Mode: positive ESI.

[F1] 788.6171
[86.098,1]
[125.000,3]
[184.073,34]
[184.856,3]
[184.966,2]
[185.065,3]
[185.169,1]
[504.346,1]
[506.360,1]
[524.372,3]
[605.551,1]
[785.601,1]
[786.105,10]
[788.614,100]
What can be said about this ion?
phosphatidylcholine; PC 36:1; C44H86NO8P; [M+H]+. tR 428 s.
Peaks: 788.614 precursor; 524.372 C26H55NO7P+; 184.073 C5H15NO4P+; 125.000 C2H6O4P+

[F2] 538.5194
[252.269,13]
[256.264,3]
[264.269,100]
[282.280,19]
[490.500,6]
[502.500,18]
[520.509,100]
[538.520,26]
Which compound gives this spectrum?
ceramide; Cer 18:1;O2/16:0; C34H67NO3; [M+H]+. Double-bond positions are not determined. tR 406 s.
Peaks: 538.520 precursor; 520.509 C34H66NO2+; 502.500 C34H64NO+; 490.500 C33H64NO+; 282.280 C18H36NO+; 264.269 C18H34N+; 252.269 C17H34N+

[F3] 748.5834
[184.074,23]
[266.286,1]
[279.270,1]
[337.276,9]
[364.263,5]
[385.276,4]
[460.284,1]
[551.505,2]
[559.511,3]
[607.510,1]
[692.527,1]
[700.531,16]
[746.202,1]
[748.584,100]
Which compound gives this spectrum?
phosphatidylcholine; PC 33:0; C41H82NO8P; [M+H]+. tR 401 s.
Peaks: 748.584 precursor; 700.531 C39H75NO7P+; 692.527 C37H75NO8P+; 607.510 C34H72O6P+; 551.505 C35H67O4+; 385.276 C25H37O3+; 184.074 C5H15NO4P+

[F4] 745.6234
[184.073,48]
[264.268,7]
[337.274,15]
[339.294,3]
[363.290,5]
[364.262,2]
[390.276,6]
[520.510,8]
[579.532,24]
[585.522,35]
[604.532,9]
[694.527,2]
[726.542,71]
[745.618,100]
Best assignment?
SM 37:1;O2, C42H85N2O6P, [M+H]+; sphingomyelin by its class-specific fragments. tR 406 s.
Peaks: 745.618 precursor; 520.510 C34H66NO2+; 390.276 C20H41NO4P+; 363.290 C23H39O3+; 337.274 C21H37O3+; 264.268 C18H34N+; 184.073 C5H15NO4P+

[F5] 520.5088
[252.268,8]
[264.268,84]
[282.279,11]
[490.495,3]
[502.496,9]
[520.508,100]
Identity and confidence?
Composition C34H66NO2+; not identified further. Class: Sphingolipids. Estimated probability 1.00. tR 405 s.
Peaks: 520.508 precursor; 502.496 C34H64NO+; 282.279 C18H36NO+; 264.268 C18H34N+; 252.268 C17H34N+

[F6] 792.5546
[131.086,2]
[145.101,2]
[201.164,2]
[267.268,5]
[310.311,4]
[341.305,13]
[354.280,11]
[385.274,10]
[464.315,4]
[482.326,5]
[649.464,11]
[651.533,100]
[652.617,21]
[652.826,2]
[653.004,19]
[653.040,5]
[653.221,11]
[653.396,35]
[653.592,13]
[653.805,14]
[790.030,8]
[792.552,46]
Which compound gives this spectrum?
Fragments are those of a phosphatidylethanolamine. Mass fits PE 40:6, C45H78NO8P, as [M+H]+. Sum composition; the individual chains are not resolved. tR 407 s.
Peaks: 792.552 precursor; 649.464 C38H66O6P+; 354.280 C24H36NO+; 341.305 C21H41O3+; 267.268 C18H35O+

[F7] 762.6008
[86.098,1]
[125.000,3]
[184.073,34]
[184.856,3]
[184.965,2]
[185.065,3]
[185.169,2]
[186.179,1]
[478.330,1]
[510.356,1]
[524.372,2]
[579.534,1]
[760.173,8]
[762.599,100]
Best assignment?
PC 34:0, C42H84NO8P, [M+H]+; phosphatidylcholine by its class-specific fragments. tR 423 s.
Peaks: 762.599 precursor; 524.372 C26H55NO7P+; 184.073 C5H15NO4P+; 125.000 C2H6O4P+

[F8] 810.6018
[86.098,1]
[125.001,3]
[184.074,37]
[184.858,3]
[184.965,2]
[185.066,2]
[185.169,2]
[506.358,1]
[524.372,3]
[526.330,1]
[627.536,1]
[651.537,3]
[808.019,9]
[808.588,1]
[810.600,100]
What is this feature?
Fragments are those of a phosphatidylcholine. Mass fits PC 38:4, C46H84NO8P, as [M+H]+. tR 407 s.
Peaks: 810.600 precursor; 524.372 C26H55NO7P+; 184.074 C5H15NO4P+; 125.001 C2H6O4P+

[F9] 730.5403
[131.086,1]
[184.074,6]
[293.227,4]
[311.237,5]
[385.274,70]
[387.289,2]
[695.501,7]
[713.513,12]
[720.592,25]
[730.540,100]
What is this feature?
[M+NH4]+ of DG 22:6_22:6, C47H68O5 (rule-based lipid annotation). tR 414 s.
Peaks: 730.540 precursor; 713.513 C47H69O5+; 695.501 C47H67O4+; 385.274 C25H37O3+; 311.237 C22H31O+; 293.227 C22H29+

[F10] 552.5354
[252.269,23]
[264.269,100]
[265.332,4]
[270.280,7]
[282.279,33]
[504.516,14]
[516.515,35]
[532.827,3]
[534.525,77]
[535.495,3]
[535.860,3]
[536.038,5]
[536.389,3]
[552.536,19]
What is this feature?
Head-group and chain ions give ceramide: Cer 18:1;O2/17:0, C35H69NO3, [M+H]+. Double-bond positions are not determined. tR 423 s.
Peaks: 552.536 precursor; 534.525 C35H68NO2+; 516.515 C35H66NO+; 504.516 C34H66NO+; 282.279 C18H36NO+; 270.280 C17H36NO+; 264.269 C18H34N+; 252.269 C17H34N+

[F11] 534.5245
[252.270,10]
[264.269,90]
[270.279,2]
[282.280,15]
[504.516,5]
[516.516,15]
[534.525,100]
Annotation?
Composition C35H68NO2+; not identified further. Class: Sphingolipids. Estimated probability 1.00. tR 423 s.
Peaks: 534.525 precursor; 516.516 C35H66NO+; 504.516 C34H66NO+; 282.280 C18H36NO+; 264.269 C18H34N+; 252.270 C17H34N+

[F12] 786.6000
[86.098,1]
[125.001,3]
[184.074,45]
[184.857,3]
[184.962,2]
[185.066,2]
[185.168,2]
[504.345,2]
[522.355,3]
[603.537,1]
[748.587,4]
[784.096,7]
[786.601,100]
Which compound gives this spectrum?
[M+H]+ of PC 36:2, C44H84NO8P (rule-based lipid annotation). tR 401 s.
Peaks: 786.601 precursor; 748.587 C41H83NO8P+; 522.355 C26H53NO7P+; 504.345 C26H51NO6P+; 184.074 C5H15NO4P+; 125.001 C2H6O4P+

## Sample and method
Source: Mus musculus
Sample metadata: sex: male; method: QTOF positive mode; material: retinal tissue; time: 1 year old
Data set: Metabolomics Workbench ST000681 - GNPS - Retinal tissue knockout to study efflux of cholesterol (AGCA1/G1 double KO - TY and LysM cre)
Tags: Metabolomics Workbench, ST000681, MS analysis
